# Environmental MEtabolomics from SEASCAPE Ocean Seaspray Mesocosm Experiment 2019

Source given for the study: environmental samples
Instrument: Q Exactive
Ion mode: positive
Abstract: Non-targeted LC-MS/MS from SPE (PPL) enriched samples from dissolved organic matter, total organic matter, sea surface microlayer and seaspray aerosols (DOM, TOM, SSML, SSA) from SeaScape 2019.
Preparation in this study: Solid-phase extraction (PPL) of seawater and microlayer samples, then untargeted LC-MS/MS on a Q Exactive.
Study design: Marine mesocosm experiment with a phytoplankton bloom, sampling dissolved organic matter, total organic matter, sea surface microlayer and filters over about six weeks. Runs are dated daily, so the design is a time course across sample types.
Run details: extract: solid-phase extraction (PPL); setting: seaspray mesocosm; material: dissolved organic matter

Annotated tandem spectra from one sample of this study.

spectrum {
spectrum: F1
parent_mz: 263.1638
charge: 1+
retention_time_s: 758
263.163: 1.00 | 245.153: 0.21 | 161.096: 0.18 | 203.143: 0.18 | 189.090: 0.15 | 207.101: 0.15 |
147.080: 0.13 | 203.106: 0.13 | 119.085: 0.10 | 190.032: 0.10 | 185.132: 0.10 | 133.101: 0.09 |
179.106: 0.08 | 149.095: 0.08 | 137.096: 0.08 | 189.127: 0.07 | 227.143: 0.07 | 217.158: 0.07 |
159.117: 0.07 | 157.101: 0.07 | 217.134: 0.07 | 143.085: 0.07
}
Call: The ion is C16H23O3+. (p = 1.00).
Peak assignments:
119.085 C9H11+
133.101 C10H13+
137.096 C9H13O+
143.085 C11H11+
147.080 C10H11O+
149.095 C10H13O+
157.101 C12H13+
159.117 C12H15+
161.096 C11H13O+
179.106 C11H15O2+
185.132 C14H17+
189.090 C12H13O2+
189.127 C13H17O+
203.106 C13H15O2+
203.143 C14H19O+
207.101 C12H15O3+
217.158 C15H21O+
227.143 C16H19O+
245.153 C16H21O2+
263.163 precursor

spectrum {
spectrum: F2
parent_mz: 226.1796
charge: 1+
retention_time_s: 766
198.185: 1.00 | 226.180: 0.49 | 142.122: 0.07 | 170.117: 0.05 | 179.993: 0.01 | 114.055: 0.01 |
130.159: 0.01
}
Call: The ion is C13H24NO2+. (p = 1.00).
Peak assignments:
142.122 C8H16NO+
170.117 C9H16NO2+
198.185 C12H24NO+
226.180 precursor

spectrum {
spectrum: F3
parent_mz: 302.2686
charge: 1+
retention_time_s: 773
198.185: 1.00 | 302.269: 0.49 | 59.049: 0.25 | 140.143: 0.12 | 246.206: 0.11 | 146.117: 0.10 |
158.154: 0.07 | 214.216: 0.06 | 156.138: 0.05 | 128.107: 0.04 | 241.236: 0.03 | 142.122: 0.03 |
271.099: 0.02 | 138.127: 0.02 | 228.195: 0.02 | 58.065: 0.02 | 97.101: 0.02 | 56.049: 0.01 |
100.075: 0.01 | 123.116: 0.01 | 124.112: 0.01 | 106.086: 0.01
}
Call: The ion is C17H36NO3+. (p = 0.93).
Peak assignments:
59.049 C3H7O+
128.107 C7H14NO+
140.143 C9H18N+
146.117 C7H16NO2+
156.138 C9H18NO+
158.154 C9H20NO+
198.185 C12H24NO+
214.216 C13H28NO+
246.206 C13H28NO3+
302.269 precursor

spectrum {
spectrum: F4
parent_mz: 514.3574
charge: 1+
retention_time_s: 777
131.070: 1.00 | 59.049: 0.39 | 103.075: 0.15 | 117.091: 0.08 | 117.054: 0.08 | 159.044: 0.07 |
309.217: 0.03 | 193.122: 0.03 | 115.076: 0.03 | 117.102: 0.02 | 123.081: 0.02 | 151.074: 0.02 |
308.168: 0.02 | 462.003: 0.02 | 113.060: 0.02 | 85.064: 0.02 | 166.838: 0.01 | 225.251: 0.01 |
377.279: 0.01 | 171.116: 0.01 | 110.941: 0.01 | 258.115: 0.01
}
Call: Ion C24H52NO10+, likely [M+NH4]+ of C24H48O10; structure open. (p = 0.95).
Peak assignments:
59.049 C3H7O+
103.075 C5H11O2+
117.054 C5H9O3+
117.091 C6H13O2+
131.070 C6H11O3+
159.044 C10H7O2+
Structure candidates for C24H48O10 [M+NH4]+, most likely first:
CC(O)COC(C)COC(C)COC(C)COC(C)COC(C)COC(C)COC(C)C(=O)O (in silico) 16%
CC(O)COC(C)COC(C)COC(C)C(=O)OC(C)COC(C)COC(C)COC(C)CO 8%
CC(O)COC(C)COC(C)COC(C)COC(C)COC(C)COC(C)COCCC(=O)O 4%
something else 72%

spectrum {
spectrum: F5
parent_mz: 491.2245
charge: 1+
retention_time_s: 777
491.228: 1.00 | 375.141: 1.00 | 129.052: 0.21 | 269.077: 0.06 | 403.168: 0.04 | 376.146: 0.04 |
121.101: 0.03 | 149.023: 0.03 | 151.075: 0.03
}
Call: No annotation.

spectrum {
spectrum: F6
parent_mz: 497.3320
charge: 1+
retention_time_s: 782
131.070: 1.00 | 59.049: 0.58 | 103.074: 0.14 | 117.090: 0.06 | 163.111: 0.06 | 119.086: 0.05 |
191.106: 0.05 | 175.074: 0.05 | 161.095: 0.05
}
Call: The ion is C24H49O10+. (p = 0.97).
Peak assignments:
59.049 C3H7O+
103.074 C5H11O2+
117.090 C6H13O2+
119.086 C9H11+
131.070 C6H11O3+
161.095 C11H13O+
163.111 C11H15O+
175.074 C11H11O2+
191.106 C12H15O2+

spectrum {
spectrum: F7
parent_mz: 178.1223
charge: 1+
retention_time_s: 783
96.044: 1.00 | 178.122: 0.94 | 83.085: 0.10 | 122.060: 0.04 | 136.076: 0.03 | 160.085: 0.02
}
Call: The ion is C11H16NO+. (p = 1.00).
Peak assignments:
83.085 C6H11+
96.044 C5H6NO+
122.060 C7H8NO+
178.122 precursor

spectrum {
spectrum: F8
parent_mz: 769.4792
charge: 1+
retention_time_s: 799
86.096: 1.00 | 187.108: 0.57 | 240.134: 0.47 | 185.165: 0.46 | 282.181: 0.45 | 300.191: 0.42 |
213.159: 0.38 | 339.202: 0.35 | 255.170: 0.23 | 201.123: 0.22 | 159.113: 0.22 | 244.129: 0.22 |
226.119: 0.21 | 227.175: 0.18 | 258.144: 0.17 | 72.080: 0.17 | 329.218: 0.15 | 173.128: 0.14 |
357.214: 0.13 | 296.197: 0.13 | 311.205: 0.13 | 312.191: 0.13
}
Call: Ion C36H65N8O10+, likely [M+H]+ of C36H64N8O10; structure open. Class: Carboxylic acids and derivatives. (p = 0.94).
Peak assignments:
72.080 C4H10N+
86.096 C5H12N+
159.113 C7H15N2O2+
173.128 C8H17N2O2+
185.165 C10H21N2O+
187.108 C8H15N2O3+
201.123 C9H17N2O3+
213.159 C11H21N2O2+
226.119 C10H16N3O3+
227.175 C12H23N2O2+
240.134 C11H18N3O3+
244.129 C10H18N3O4+
255.170 C13H23N2O3+
258.144 C11H20N3O4+
282.181 C14H24N3O3+
296.197 C15H26N3O3+
300.191 C14H26N3O4+
311.205 C14H31O7+
312.191 C15H26N3O4+
357.214 C17H25N8O+

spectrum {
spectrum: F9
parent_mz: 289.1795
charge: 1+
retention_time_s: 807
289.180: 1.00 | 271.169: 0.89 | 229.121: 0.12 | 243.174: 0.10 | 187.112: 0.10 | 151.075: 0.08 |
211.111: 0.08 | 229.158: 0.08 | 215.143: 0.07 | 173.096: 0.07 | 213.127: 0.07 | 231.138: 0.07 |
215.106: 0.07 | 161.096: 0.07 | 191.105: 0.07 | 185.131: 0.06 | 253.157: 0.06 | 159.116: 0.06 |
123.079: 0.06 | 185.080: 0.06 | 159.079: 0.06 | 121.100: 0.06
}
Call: Ion C18H25O3+, likely [M+H]+ of C18H24O3; structure open. (p = 0.72).
Peak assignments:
121.100 C9H13+
123.079 C8H11O+
151.075 C9H11O2+
159.079 C11H11O+
159.116 C12H15+
161.096 C11H13O+
173.096 C12H13O+
187.112 C13H15O+
211.111 C15H15O+
213.127 C15H17O+
215.106 C14H15O2+
215.143 C15H19O+
229.121 C15H17O2+
229.158 C16H21O+
231.138 C15H19O2+
243.174 C17H23O+
253.157 C18H21O+
271.169 C18H23O2+
289.180 precursor

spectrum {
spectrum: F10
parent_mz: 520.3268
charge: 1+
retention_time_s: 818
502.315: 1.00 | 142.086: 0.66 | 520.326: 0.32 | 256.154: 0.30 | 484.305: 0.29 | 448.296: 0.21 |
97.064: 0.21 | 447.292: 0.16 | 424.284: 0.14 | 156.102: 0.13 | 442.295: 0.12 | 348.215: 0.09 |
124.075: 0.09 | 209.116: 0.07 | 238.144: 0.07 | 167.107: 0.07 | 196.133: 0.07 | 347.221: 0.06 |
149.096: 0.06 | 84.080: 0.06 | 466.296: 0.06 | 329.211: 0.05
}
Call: The ion is C29H46NO7+. (p = 0.93).
Peak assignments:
84.080 C5H10N+
97.064 C6H9O+
124.075 C7H10NO+
142.086 C7H12NO2+
149.096 C10H13O+
156.102 C8H14NO2+
167.107 C10H15O2+
196.133 C11H18NO2+
209.116 C12H17O3+
238.144 C13H20NO3+
256.154 C13H22NO4+
329.211 C21H29O3+
347.221 C21H31O4+
348.215 C20H30NO4+
424.284 C27H38NO3+
442.295 C27H40NO4+
484.305 C29H42NO5+
502.315 C29H44NO6+
520.326 precursor

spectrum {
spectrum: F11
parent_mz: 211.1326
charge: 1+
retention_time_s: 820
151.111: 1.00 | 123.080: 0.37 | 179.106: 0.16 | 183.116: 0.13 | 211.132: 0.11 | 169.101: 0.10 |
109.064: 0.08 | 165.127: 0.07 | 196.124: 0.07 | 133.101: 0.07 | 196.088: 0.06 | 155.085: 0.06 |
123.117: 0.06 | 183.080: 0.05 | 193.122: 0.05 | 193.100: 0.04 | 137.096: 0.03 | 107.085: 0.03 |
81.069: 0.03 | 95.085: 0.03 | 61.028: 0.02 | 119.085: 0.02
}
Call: The ion is C12H19O3+. (p = 1.00).
Peak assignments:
109.064 C7H9O+
123.080 C8H11O+
123.117 C9H15+
133.101 C10H13+
151.111 C10H15O+
165.127 C11H17O+
179.106 C11H15O2+
193.122 C12H17O2+
211.132 precursor

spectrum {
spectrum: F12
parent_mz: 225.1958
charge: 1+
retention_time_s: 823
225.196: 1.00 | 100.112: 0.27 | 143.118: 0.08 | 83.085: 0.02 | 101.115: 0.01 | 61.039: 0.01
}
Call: Dicyclohexylurea, O=C(NC1CCCCC1)NC1CCCCC1; C13H24N2O, [M+H]+. No standard was run. Class: Organic carbonic acids and derivatives. (p = 0.98).
Peak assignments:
83.085 C6H11+ from *C1CCCCC1
100.112 C6H14N+ from *NC1CCCCC1
143.118 C7H15N2O+ from *NC(=O)NC1CCCCC1
225.196 precursor
Structure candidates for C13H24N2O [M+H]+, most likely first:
Dicyclohexylurea, O=C(NC1CCCCC1)NC1CCCCC1 98%
something else 2%

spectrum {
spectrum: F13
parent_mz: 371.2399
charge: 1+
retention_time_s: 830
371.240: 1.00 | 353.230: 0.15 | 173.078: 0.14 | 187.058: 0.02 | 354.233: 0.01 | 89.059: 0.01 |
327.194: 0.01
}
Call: Ion C18H36NaO6+, likely [M+Na]+ of C18H36O6; structure open. (p = 0.99).
Peak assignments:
89.059 C4H9O2+
173.078 C6H14NaO4+
187.058 C6H12NaO5+
353.230 C18H34NaO5+
371.240 precursor

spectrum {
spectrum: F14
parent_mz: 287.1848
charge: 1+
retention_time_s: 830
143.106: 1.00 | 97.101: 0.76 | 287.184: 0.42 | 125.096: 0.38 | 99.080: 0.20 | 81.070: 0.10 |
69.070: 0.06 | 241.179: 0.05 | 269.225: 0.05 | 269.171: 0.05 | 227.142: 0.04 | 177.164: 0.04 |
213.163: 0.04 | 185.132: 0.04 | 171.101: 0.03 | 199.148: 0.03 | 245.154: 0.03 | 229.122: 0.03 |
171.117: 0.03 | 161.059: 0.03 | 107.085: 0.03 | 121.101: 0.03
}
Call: The ion is C15H27O5+. (p = 1.00).
Peak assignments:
69.070 C5H9+
81.070 C6H9+
97.101 C7H13+
99.080 C6H11O+
125.096 C8H13O+
143.106 C8H15O2+
177.164 C13H21+
241.179 C14H25O3+
287.184 precursor

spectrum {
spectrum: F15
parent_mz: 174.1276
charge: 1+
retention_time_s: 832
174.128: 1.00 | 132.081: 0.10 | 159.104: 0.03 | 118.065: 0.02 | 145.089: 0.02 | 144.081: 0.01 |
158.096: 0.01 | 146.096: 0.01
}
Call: 2,2,4-Trimethyl-1,2-dihydroquinoline, C12H15N, [M+H]+, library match (level 2). SMILES c1ccc2c(c1)C(C)=CC(C)(C)N2. Class: Organoheterocyclic compounds > Quinolines and derivatives.
Peak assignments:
118.065 C8H8N+
132.081 C9H10N+
144.081 C10H10N+
145.089 C10H11N+•
158.096 C11H12N+
159.104 C11H13N+•
174.128 precursor

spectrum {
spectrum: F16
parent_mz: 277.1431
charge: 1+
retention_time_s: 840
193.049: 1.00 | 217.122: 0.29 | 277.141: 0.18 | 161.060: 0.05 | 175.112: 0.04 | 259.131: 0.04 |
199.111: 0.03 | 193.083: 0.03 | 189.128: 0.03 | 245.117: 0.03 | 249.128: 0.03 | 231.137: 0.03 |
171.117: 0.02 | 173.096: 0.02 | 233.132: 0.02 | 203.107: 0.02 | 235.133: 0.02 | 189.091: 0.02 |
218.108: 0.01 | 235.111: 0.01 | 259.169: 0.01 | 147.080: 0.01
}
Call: The ion is C16H21O4+. (p = 0.99).
Peak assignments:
161.060 C10H9O2+
175.112 C12H15O+
193.049 C10H9O4+
217.122 C14H17O2+
277.141 precursor

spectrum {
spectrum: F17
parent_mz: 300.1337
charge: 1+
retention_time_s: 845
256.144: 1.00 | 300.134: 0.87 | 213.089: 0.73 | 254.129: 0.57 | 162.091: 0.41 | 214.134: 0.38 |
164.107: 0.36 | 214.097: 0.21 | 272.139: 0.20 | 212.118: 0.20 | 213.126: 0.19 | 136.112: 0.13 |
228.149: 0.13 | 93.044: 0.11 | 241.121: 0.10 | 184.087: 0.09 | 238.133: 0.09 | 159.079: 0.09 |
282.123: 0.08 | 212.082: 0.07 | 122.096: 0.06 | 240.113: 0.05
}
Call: Ion C16H18N3O3+, likely [M+H]+ of C16H17N3O3; structure open. (p = 0.93).
Peak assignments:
93.044 C5H5N2+
122.096 C8H12N+
136.112 C9H14N+
162.091 C10H12NO+
164.107 C10H14NO+
184.087 C11H10N3+
212.082 C12H10N3O+
212.118 C13H14N3+
213.089 C12H11N3O+•
213.126 C13H15N3+•
214.097 C12H12N3O+
214.134 C13H16N3+
228.149 C14H18N3+
238.133 C15H16N3+
240.113 C14H14N3O+
254.129 C15H16N3O+
256.144 C15H18N3O+
272.139 C15H18N3O2+
282.123 C16H16N3O2+
300.134 precursor

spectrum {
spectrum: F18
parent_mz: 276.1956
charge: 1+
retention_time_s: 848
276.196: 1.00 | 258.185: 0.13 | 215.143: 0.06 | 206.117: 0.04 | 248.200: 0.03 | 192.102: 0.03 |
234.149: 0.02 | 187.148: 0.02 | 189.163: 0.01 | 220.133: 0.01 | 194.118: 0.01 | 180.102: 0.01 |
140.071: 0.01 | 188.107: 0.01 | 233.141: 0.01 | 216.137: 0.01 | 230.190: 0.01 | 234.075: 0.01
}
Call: The ion is C17H26NO2+. (p = 1.00).
Peak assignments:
140.071 C7H10NO2+
180.102 C10H14NO2+
187.148 C14H19+
188.107 C12H14NO+
189.163 C14H21+
192.102 C11H14NO2+
194.118 C11H16NO2+
206.117 C12H16NO2+
215.143 C15H19O+
216.137 C14H18NO+
220.133 C13H18NO2+
230.190 C16H24N+
234.149 C14H20NO2+
248.200 C16H26NO+
258.185 C17H24NO+
276.196 precursor

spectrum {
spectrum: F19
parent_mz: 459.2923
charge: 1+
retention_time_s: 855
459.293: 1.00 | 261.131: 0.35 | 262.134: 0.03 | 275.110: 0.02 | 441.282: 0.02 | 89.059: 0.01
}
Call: Ion C22H44NaO8+, likely [M+Na]+ of C22H44O8; structure open. (p = 0.98).
Peak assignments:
89.059 C4H9O2+
261.131 C10H22NaO6+
275.110 C10H20NaO7+
441.282 C22H42NaO7+
459.293 precursor

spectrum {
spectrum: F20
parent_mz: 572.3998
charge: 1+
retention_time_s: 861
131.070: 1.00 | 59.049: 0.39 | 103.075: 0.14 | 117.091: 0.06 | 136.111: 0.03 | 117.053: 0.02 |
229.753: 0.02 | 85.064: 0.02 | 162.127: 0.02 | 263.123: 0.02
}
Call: Ion C27H58NO11+, likely [M+NH4]+ of C27H54O11; structure open. (p = 0.98).
Peak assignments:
59.049 C3H7O+
103.075 C5H11O2+
117.091 C6H13O2+
131.070 C6H11O3+
Structure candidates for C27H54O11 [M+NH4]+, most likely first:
CC(O)COC(C)COC(C)COC(C)COC(C)COC(C)COC(C)COC(C)COC(C)C(=O)O (in silico) 10%
CC(O)COC(C)COC(C)COC(C)C(=O)OC(C)COC(C)COC(C)COC(C)COC(C)CO 8%
CC(O)COC(C)COC(C)COC(C)COC(C)COC(C)COC(C)COC(C)COCCC(=O)O 7%
something else 75%

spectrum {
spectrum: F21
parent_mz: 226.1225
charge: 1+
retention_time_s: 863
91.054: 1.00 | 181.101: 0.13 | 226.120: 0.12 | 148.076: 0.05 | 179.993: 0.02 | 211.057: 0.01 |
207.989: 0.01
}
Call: The ion is C15H16NO+. (p = 1.00).
Peak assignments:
91.054 C7H7+
148.076 C9H10NO+
181.101 C14H13+
226.120 precursor

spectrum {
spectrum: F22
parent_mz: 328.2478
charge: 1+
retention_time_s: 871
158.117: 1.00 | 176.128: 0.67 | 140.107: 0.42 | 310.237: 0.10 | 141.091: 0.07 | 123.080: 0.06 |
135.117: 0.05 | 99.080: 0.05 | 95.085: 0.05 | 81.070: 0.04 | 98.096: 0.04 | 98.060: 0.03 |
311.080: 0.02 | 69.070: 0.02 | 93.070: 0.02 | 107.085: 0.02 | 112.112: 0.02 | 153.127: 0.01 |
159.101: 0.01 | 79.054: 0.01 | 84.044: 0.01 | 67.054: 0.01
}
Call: C18H33NO4, [M+H]+: CC(C)CC1NC(=O)CCCCCCCC(C)OC(=O)CC1O or an isomer (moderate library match).
Peak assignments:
107.085 C8H11+
112.112 C7H14N+
123.080 C8H11O+
135.117 C10H15+
140.107 C8H14NO+
158.117 C8H16NO2+
176.128 C8H18NO3+
310.237 C18H32NO3+

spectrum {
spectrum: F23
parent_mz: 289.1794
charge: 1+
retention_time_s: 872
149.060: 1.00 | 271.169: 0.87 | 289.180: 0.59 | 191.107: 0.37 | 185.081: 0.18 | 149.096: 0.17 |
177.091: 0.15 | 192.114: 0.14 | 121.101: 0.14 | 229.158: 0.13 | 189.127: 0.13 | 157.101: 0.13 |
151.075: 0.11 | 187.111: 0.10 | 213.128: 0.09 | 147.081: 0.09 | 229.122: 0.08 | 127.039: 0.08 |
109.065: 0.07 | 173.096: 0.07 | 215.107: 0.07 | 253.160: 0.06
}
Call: The ion is C18H25O3+. (p = 1.00).
Peak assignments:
109.065 C7H9O+
121.101 C9H13+
127.039 C6H7O3+
147.081 C10H11O+
149.060 C9H9O2+
149.096 C10H13O+
151.075 C9H11O2+
157.101 C12H13+
173.096 C12H13O+
177.091 C11H13O2+
187.111 C13H15O+
189.127 C13H17O+
191.107 C12H15O2+
192.114 C12H16O2+•
213.128 C15H17O+
215.107 C14H15O2+
229.122 C15H17O2+
229.158 C16H21O+
271.169 C18H23O2+
289.180 precursor

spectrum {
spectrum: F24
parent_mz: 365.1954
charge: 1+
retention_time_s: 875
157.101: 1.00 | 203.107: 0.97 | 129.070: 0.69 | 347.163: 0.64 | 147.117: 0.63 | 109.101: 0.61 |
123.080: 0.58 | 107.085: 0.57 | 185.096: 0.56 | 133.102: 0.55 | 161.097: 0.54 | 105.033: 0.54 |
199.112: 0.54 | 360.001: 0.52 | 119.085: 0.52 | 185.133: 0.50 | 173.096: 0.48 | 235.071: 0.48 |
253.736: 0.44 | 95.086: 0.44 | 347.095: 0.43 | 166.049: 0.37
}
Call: Ion C20H29O6+, likely [M+H]+ of C20H28O6; structure open. (p = 0.94).
Peak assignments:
95.086 C7H11+
105.033 C7H5O+
107.085 C8H11+
109.101 C8H13+
119.085 C9H11+
123.080 C8H11O+
129.070 C10H9+
133.102 C10H13+
147.117 C11H15+
157.101 C12H13+
161.097 C11H13O+
173.096 C12H13O+
185.096 C13H13O+
185.133 C14H17+
199.112 C14H15O+
203.107 C13H15O2+
Structure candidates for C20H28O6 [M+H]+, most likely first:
Terpentecin, CC1=CCCC2C1(C)C(=O)C(O)C(C)C2(C)CC(O)C1(C(=O)C=O)CO1 19%
CC1=CCCC2C1(C)C(=O)C(O)C(C)C2(C)C(O)CC1OC1C(=O)C=O 13%
Uprolide h, C=C1C(=O)OC2C(=O)C(C)CCCC(C)(OO)C=CCC3(C)OC3CC12 3%
CC1CCC23C(O)OC(O)C24OC4CCC3C1(C)CCC1=CC(=O)OC1 3%
something else 62%

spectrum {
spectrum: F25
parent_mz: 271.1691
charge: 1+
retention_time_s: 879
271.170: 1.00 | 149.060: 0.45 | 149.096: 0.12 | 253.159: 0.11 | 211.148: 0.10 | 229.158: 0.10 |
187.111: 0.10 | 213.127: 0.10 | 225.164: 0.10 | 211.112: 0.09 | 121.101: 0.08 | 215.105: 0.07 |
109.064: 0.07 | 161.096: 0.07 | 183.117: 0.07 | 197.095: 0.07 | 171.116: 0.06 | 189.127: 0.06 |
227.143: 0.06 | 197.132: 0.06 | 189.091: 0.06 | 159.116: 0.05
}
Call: The ion is C18H23O2+. (p = 0.98).
Peak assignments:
109.064 C7H9O+
121.101 C9H13+
149.060 C9H9O2+
149.096 C10H13O+
159.116 C12H15+
161.096 C11H13O+
171.116 C13H15+
183.117 C14H15+
187.111 C13H15O+
189.091 C12H13O2+
189.127 C13H17O+
197.095 C14H13O+
197.132 C15H17+
211.112 C15H15O+
211.148 C16H19+
213.127 C15H17O+
215.105 C14H15O2+
225.164 C17H21+
227.143 C16H19O+
229.158 C16H21O+
253.159 C18H21O+
271.170 precursor
